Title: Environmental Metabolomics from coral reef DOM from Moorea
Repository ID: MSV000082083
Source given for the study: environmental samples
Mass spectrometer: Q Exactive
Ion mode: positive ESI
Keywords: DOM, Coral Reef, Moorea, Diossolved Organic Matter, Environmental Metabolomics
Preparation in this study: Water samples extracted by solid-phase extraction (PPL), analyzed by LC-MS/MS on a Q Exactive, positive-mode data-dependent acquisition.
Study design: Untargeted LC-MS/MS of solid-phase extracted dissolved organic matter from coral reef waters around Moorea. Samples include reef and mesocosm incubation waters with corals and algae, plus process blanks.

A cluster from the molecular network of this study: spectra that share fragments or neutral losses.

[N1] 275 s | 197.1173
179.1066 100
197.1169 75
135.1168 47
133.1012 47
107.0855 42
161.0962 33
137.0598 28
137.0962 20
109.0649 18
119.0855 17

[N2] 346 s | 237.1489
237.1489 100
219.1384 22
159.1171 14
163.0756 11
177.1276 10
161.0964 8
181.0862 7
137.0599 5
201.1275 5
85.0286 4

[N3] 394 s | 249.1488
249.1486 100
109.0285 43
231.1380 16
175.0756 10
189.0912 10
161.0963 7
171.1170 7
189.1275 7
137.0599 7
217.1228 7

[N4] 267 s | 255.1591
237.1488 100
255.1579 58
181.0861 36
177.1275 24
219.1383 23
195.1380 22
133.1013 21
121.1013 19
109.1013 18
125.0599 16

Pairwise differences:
N2 vs N1: delta m/z 40.0316, +C3H4
N4 vs N1: delta m/z 58.0418, +C3H6O
N3 vs N2: delta m/z 11.9999, +C

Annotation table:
N1: Assigned ions: 179.1066 C11H15O2+, 135.1168 C10H15+, 133.1012 C10H13+. Level 3: C11H16O3 | [M+H]+ | Loliolide or isomer | CC1(C)CC(O)CC2(C)OC(=O)C=C12. Compound class: Organoheterocyclic compounds > Benzofurans.
N2: Likely formula C14H20O3 ([M+H]+, ion C14H21O3+).
N4: Likely formula C14H22O4 ([M+H]+, ion C14H23O4+).
N3: Likely formula C15H20O3 ([M+H]+, ion C15H21O3+).
